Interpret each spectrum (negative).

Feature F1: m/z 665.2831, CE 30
135.0453:3 161.0240:31[C9H5O3-] 179.0355:9[C9H7O4-] 381.0876:2 579.2801:5[C30H43O11- (C3H2O3 lost)] 621.2935:100[C32H45O12- (CO2 lost)] 621.4316:2 621.4501:3
Call: Likely formula C33H46O14 ([M-H]-, ion C33H45O14-). Likely class: Prenol lipids. RT = 4.4 min

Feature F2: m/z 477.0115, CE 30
241.0029:11[C6H9O8S-] 299.0223:8 299.0551:12[C16H11O6-] 311.0527:10[C15H12NaO6-] 313.0361:100[C16H9O7-] 314.0439:52[C16H10O7-•] 329.0671:55[C17H13O7-] 335.0219:5 336.0235:11[C16H9NaO7-•] 339.0505:11 351.0502:25 409.0256:12 415.9821:47 431.0071:80[C17H12NaO10S- (CH2O2 lost)]
Call: Composition C18H14NaO12S-; not identified further. Likely class: Flavonoids. This ion alone may not settle the call. RT = 4.4 min

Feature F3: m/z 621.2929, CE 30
132.0219:2 133.0290:4[C8H5O2-] 135.0458:6[C8H7O2-] 161.0238:72[C9H5O3-] 179.0347:16[C9H7O4-] 321.0603:2 381.0839:5[C17H17O10-] 409.0227:4 577.2659:24[C30H41O11- (C2H4O lost)] 621.2941:100[precursor]
Call: Likely formula C32H46O12 ([M-H]-, ion C32H45O12-). Likely class: Prenol lipids. RT = 4.4 min

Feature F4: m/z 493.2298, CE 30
101.0239:65[C4H5O3-] 113.0232:43 119.0340:12[C4H7O4-] 125.0231:24 131.0336:20 143.0355:40[C6H7O4-] 149.0445:33[C5H9O5-] 159.0306:37[C6H7O5-] 161.0240:79[C9H5O3-] 161.0451:87[C6H9O5-] 315.1815:67[C16H27O6-] 409.0240:49 447.2234:100[C21H35O10- (CH2O2 lost)]
Call: Composition C22H37O12-; not identified further. RT = 4.4 min

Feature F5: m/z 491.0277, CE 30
287.2234:10 313.0332:8 325.0691:17[C16H14NaO6-] 328.0585:53[C17H12O7-•] 343.0830:100[C18H15O7-] 429.9994:15 445.0205:46[C18H14NaO10S- (CH2O2 lost)] 449.2770:22
Call: Composition C19H16NaO12S-; not identified further. This ion alone may not settle the call. RT = 4.5 min

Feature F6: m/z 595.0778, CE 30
135.0454:4[C8H7O2-] 161.0251:3 173.0455:30[C7H9O5-] 179.0352:22[C9H7O4-] 191.0557:17[C7H11O6-] 203.0328:3 299.0592:3 317.0666:2 335.0779:5[C16H15O8-] 353.0887:100[C16H17O9-] 353.2077:2 353.8195:2 409.0245:4 515.1210:28[C25H23O12- (SO3 lost)] 595.0775:13[precursor]
Call: Composition C25H23O15S-; not identified further. RT = 4.3 min

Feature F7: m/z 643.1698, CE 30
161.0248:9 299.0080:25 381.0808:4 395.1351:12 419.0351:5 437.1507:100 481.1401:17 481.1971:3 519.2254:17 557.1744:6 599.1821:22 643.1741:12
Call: No confident match or formula. RT = 4.6 min

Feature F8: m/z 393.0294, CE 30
255.0300:10 283.0251:61 298.0484:100[C16H10O6-•] 298.1414:2 313.0717:24[C17H13O6- (SO3 lost)]
Call: Likely formula C17H14O9S ([M-H]-, ion C17H13O9S-). RT = 4.8 min

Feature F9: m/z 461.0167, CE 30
295.0601:18[C17H11O5-] 298.0488:38[C16H10O6-•] 313.0720:100[C17H13O6-] 415.0121:31[C17H12NaO9S- (CH2O2 lost)]
Call: Composition C18H14NaO11S-; not identified further. This ion alone may not settle the call. RT = 4.7 min

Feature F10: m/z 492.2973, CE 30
119.0502:10[C8H7O-] 163.0400:7[C9H7O3-] 180.0662:100[C9H10NO3-] 210.1494:5[C12H20NO2-] 302.2122:9[C19H28NO2-] 330.2075:17[C20H28NO3-] 348.2206:6 386.2559:13[C20H36NO6-] 492.2982:81[precursor]
Call: Likely formula C27H43NO7 ([M-H]-, ion C27H42NO7-). Likely class: Carboxylic acids and derivatives. RT = 4.4 min

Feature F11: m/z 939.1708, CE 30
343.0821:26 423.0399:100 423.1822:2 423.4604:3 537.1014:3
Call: No annotation. RT = 4.5 min

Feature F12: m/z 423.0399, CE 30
285.0401:4 313.0358:70[C16H9O7-] 328.0591:100[C17H12O7-•] 328.1697:6 343.0828:26[C18H15O7- (SO3 lost)]
Call: Likely formula C18H16O10S ([M-H]-, ion C18H15O10S-). Likely class: Flavonoids. RT = 4.7 min.
Possible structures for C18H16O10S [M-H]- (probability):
- Mikanin 3-O-sulfate, COc1ccc(-c2oc3cc(OC)c(OC)c(O)c3c(=O)c2OS(=O)(=O)O)cc1, p=6%
- Quercetin 7,3',4'-trimethyl ether 3-sulfate, COc1cc(O)c2c(=O)c(OS(=O)(=O)O)c(-c3ccc(OC)c(OC)c3)oc2c1, p=4%
- COc1ccc(-c2oc3cc(OS(=O)(=O)O)c(OC)c(O)c3c(=O)c2OC)cc1 (in silico), p=4%
- something else, p=86%

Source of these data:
Sample origin: Ipomoea batatas
MS platform: Shimadzu LCMS-9030
Strain: Bellevue
Material: leaves
Method: reversed-phase C18, negative mode, Shimadzu LCMS-9030 qTOF
Extract: 80% methanol
Sample metadata: chromatography: Reversed phase; Shim pack Velox C18 (100 x 2.1 mm, 2.7 um); sample source: leaves Biological Replication
Project: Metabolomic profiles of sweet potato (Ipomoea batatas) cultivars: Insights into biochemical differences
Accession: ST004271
